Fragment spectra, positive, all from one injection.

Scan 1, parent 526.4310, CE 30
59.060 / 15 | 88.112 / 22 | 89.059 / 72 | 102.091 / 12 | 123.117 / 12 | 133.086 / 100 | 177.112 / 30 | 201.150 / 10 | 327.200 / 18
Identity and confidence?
Composition C27H60NO8+; not identified further. Likely class: Organooxygen compounds. Estimated probability 0.99. tR 3.9 min.

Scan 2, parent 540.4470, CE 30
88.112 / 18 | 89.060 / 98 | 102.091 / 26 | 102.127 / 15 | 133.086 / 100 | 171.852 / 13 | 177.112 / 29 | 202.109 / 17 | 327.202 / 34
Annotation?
Composition C28H62NO8+; not identified further. Estimated probability 0.98. tR 3.9 min.

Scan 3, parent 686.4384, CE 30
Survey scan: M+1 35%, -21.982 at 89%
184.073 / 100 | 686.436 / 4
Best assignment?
Composition C34H66NNaO9P+; not identified further. Likely class: Glycerophospholipids. Another ion of the same compound would help confirm this. Estimated probability 0.94. tR 3.9 min.

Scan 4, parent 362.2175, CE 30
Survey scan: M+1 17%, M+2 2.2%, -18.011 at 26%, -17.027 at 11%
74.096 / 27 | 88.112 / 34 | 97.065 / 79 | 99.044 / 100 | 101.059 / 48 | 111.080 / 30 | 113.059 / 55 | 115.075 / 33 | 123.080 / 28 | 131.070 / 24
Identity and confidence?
Composition C17H32NO7+; not identified further. Estimated probability 0.98. tR 3.9 min.

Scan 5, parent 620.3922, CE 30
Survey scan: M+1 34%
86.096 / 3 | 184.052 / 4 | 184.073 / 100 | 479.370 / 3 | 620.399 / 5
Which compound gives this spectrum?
Composition C31H59NO9P+; not identified further. Likely class: Glycerophospholipids. Estimated probability 0.96. tR 4.0 min.

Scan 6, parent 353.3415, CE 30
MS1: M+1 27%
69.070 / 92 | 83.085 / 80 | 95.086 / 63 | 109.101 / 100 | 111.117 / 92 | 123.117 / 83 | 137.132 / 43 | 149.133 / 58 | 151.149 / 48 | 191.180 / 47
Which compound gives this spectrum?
Ion C23H45O2+, likely [M+H]+ of C23H44O2; structure open. Estimated probability 0.85. tR 4.0 min.

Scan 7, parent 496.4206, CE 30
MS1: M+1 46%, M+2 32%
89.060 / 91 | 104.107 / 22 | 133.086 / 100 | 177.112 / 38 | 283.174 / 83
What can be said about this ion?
Composition C26H58NO7+; not identified further. Likely class: Organooxygen compounds. Estimated probability 0.92. tR 4.0 min.

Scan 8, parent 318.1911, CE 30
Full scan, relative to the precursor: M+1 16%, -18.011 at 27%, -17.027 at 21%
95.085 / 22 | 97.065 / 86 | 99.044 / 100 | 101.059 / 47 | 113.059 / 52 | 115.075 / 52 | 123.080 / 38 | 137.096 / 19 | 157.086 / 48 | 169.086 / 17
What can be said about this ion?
Composition C15H28NO6+; not identified further. Estimated probability 0.98. tR 4.0 min.

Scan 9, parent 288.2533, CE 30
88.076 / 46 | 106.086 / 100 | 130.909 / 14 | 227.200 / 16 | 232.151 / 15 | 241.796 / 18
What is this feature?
Lauryl diethanolamide, CCCCCCCCCCCC(=O)N(CCO)CCO or a close isomer (C16H33NO3, [M+H]+). Likely class: Fatty Acyls. Estimated probability 0.97. tR 4.0 min.
Candidates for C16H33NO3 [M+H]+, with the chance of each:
  0.16 Lauryl diethanolamide, CCCCCCCCCCCC(=O)N(CCO)CCO
  0.84 not listed

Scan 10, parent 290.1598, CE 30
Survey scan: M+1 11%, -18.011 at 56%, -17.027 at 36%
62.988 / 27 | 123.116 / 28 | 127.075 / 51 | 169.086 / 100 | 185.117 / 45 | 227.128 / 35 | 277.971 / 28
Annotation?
Ion C13H24NO6+, likely [M+NH4]+ of C13H20O6; structure open. Estimated probability 0.90. tR 4.0 min.

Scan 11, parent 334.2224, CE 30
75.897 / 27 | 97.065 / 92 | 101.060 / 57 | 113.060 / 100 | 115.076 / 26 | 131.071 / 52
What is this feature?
Composition C16H32NO6+; not identified further. Estimated probability 0.95. tR 4.0 min.

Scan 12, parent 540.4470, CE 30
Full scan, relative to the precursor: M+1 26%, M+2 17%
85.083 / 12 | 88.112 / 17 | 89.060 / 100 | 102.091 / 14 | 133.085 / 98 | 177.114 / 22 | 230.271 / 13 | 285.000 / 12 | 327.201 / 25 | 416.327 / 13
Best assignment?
Composition C28H62NO8+; not identified further. Likely class: Organooxygen compounds. Estimated probability 0.98. tR 4.0 min.

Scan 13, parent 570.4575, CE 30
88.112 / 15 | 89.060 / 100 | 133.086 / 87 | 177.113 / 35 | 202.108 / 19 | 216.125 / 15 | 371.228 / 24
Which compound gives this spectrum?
Ion C29H64NO9+, likely [M+NH4]+ of C29H60O9; structure open. Likely class: Organooxygen compounds. Estimated probability 0.93. tR 4.1 min.
Candidates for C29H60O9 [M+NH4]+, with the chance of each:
  0.26 CCCCCCCCCCCC(C)OCCOCCOCCOCCOCCOCCOCCOCCO
  0.14 CCCCCCCCCCCCCOCCOCCOCCOCCOCCOCCOCCOCCO
  0.04 CCCCCCCCCCC(CC)OCCOCCOCCOCCOCCOCCOCCOCCO (in silico)
  0.03 CCCCCCC(CCCCCC)OCCOCCOCCOCCOCCOCCOCCOCCO (in silico)
  0.53 not listed

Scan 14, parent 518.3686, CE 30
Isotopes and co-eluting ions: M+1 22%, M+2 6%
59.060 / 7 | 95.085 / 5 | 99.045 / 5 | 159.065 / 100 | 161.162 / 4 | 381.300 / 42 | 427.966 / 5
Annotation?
Ion C27H52NO8+, likely [M+NH4]+ of C27H48O8; structure open. Estimated probability 0.97. tR 4.2 min.
Candidates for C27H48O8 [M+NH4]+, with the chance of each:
  0.45 2,3-diacetyloxypropyl 12-acetyloxyoctadecanoate, CCCCCCC(CCCCCCCCCCC(=O)OCC(COC(C)=O)OC(C)=O)OC(C)=O
  0.07 1,3-diacetyloxypropan-2-yl 12-acetyloxyoctadecanoate, CCCCCCC(CCCCCCCCCCC(=O)OC(COC(C)=O)COC(C)=O)OC(C)=O
  0.06 CCCCCCCC(CCCCCCCCCC(=O)OCC(COC(C)=O)OC(C)=O)OC(C)=O
  0.04 2,3-diacetyloxypropyl 9-acetyloxyoctadecanoate, CCCCCCCCCC(CCCCCCCC(=O)OCC(COC(C)=O)OC(C)=O)OC(C)=O
  0.03 1,3-diacetyloxypropan-2-yl 10-acetyloxyoctadecanoate, CCCCCCCCC(CCCCCCCCC(=O)OC(COC(C)=O)COC(C)=O)OC(C)=O
  0.35 not listed

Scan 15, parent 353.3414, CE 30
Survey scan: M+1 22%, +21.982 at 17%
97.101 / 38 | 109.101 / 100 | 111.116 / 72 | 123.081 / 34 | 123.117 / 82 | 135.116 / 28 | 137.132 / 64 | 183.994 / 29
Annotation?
Composition C23H45O2+; not identified further. Estimated probability 0.98. tR 4.2 min.

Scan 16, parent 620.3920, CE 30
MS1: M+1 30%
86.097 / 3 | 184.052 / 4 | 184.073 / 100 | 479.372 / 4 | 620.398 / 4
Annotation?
Composition C31H59NO9P+; not identified further. Estimated probability 0.98. tR 4.2 min.

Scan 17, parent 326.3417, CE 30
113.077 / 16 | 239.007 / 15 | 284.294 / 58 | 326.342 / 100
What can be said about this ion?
Composition C21H44NO+; not identified further. Estimated probability 0.90. tR 4.2 min.
Candidates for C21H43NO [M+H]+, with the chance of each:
  0.07 N-propan-2-yloctadecanamide, CCCCCCCCCCCCCCCCCC(=O)NC(C)C
  0.03 16-methyl-N-propan-2-ylheptadecanamide, CC(C)CCCCCCCCCCCCCCC(=O)NC(C)C
  0.90 not listed

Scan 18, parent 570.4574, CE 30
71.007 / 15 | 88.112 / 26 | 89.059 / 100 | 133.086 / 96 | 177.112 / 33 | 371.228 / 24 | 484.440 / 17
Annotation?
Composition C29H64NO9+; not identified further. Likely class: Organooxygen compounds. Estimated probability 0.97. tR 4.2 min.

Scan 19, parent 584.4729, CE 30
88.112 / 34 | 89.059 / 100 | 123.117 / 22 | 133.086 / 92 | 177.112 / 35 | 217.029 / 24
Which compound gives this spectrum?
Composition C30H66NO9+; not identified further. Likely class: Organooxygen compounds. Estimated probability 0.97. tR 4.2 min.

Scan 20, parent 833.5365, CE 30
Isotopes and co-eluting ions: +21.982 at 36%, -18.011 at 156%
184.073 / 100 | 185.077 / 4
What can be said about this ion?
Unassigned. tR 4.2 min.

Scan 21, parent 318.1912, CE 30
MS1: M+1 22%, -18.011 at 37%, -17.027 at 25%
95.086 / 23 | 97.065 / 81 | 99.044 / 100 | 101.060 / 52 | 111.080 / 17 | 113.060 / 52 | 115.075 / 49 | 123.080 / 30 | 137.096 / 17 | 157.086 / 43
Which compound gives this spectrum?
Ion C15H28NO6+, likely [M+NH4]+ of C15H24O6; structure open. Estimated probability 0.94. tR 4.2 min.

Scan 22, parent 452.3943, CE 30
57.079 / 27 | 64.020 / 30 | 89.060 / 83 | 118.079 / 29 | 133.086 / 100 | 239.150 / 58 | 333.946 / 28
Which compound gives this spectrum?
Ion C24H54NO6+, likely [M+NH4]+ of C24H50O6; structure open. Estimated probability 0.93. tR 4.2 min.
Candidates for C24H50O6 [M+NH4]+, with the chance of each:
  0.30 CCCCCCCCCCCCCCOCCOCCOCCOCCOCCO
  0.06 CCCCCCCCCCCCC(C)OCCOCCOCCOCCOCCO (in silico)
  0.03 CCCCCCCCCCCC(CC)OCCOCCOCCOCCOCCO (in silico)
  0.61 not listed

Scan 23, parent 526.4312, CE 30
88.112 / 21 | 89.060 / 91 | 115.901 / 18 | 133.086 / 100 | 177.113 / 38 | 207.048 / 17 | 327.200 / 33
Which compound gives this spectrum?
Composition C27H60NO8+; not identified further. Estimated probability 0.99. tR 4.2 min.

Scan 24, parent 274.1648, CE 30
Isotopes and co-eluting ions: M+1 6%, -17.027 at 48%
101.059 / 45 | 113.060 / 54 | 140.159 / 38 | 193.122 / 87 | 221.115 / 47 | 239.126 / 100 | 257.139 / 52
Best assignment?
Ion C13H24NO5+, likely [M+NH4]+ of C13H20O5; structure open. Estimated probability 0.95. tR 4.3 min.

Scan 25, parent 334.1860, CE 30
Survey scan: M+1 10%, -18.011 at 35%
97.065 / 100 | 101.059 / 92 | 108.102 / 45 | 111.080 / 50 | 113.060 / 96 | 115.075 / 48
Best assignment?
Composition C15H28NO7+; not identified further. Estimated probability 0.97. tR 4.3 min.

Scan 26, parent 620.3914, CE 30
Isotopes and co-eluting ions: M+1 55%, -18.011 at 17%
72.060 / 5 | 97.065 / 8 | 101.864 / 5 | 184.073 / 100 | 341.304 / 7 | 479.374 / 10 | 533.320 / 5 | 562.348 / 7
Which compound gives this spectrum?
Composition C31H59NO9P+; not identified further. Likely class: Glycerophospholipids. Estimated probability 0.98. tR 4.3 min.

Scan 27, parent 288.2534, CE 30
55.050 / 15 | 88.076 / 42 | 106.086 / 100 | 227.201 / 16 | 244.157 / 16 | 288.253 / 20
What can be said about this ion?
Lauryl diethanolamide, CCCCCCCCCCCC(=O)N(CCO)CCO or a close isomer (C16H33NO3, [M+H]+). Likely class: Fatty Acyls. Estimated probability 0.98. tR 4.3 min.
Candidates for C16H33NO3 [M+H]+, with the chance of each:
  0.16 Lauryl diethanolamide, CCCCCCCCCCCC(=O)N(CCO)CCO
  0.84 not listed

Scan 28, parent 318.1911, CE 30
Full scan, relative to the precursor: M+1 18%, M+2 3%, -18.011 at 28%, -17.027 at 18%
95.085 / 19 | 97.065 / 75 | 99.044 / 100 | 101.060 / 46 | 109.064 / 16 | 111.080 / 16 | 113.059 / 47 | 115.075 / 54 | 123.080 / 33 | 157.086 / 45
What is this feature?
Composition C15H28NO6+; not identified further. Estimated probability 0.98. tR 4.3 min.

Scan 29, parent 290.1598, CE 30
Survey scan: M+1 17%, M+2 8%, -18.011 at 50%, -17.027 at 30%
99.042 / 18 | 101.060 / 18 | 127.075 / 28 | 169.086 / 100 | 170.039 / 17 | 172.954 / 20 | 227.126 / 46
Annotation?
Composition C13H24NO6+; not identified further. Estimated probability 0.95. tR 4.3 min.

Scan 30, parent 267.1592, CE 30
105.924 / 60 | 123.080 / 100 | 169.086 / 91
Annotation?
Composition C15H23O4+; not identified further. Estimated probability 0.98. tR 4.3 min.

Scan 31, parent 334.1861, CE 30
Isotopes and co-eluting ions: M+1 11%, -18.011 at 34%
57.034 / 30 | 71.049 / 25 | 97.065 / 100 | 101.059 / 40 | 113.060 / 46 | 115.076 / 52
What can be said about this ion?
Composition C15H28NO7+; not identified further. Estimated probability 0.97. tR 4.4 min.

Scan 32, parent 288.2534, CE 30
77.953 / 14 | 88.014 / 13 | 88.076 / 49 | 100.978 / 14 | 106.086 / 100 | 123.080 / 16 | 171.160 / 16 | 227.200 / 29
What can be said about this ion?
Lauryl diethanolamide, CCCCCCCCCCCC(=O)N(CCO)CCO or a close isomer (C16H33NO3, [M+H]+). Likely class: Fatty Acyls. Estimated probability 0.95. tR 4.4 min.
Candidates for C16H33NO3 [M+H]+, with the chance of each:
  0.15 Lauryl diethanolamide, CCCCCCCCCCCC(=O)N(CCO)CCO
  0.85 not listed

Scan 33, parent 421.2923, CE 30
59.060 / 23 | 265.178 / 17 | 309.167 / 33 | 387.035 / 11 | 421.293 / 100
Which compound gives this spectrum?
Ion C23H42NaO5+, likely [M+Na]+ of C23H42O5; structure open. Likely class: Fatty Acyls. Another ion of the same compound would help confirm this. Estimated probability 0.91. tR 4.4 min.

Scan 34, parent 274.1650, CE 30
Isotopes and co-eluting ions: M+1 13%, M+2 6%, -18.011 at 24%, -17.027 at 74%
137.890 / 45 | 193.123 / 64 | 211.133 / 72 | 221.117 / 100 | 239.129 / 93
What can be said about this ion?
Composition C13H24NO5+; not identified further. Estimated probability 0.90. tR 4.4 min.

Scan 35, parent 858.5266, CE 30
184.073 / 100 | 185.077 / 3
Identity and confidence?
Composition C46H78NNaO10P+; not identified further. Likely class: Glycerophospholipids. Another ion of the same compound would help confirm this. Estimated probability 0.93. tR 4.4 min.

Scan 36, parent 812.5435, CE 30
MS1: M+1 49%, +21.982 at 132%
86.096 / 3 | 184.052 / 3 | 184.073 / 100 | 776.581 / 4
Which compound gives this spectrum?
Composition C44H79NO10P+; not identified further. Likely class: Glycerophospholipids. Estimated probability 0.97. tR 4.4 min.

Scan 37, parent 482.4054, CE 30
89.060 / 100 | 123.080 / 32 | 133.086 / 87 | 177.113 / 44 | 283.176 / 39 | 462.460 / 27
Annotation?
Ion C25H56NO7+, likely [M+NH4]+ of C25H52O7; structure open. Likely class: Organooxygen compounds. Estimated probability 0.91. tR 4.4 min.
Candidates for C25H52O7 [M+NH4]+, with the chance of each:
  0.28 CCCCCCCCCCCCCOCCOCCOCCOCCOCCOCCO
  0.06 CCCCCCCCCCCC(C)OCCOCCOCCOCCOCCOCCO (in silico)
  0.66 not listed

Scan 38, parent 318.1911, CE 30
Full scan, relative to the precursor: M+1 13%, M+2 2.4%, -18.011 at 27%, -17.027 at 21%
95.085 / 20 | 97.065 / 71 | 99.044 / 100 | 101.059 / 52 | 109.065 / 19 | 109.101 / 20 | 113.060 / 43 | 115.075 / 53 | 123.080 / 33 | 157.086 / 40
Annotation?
Composition C15H28NO6+; not identified further. Estimated probability 0.94. tR 4.4 min.

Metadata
Source: Caenorhabditis elegans
Instrument: Thermo Orbitrap ID-X Tribrid
Run details: medium: NGM plates with OP50, 51 mM NaCl; material: whole worms (day 1 adults); time: day 1 adult; method: positive mode lipidomics, C18; genotype: osm-8(dr170) mutant; sample source: C.Elegans tissue
Project: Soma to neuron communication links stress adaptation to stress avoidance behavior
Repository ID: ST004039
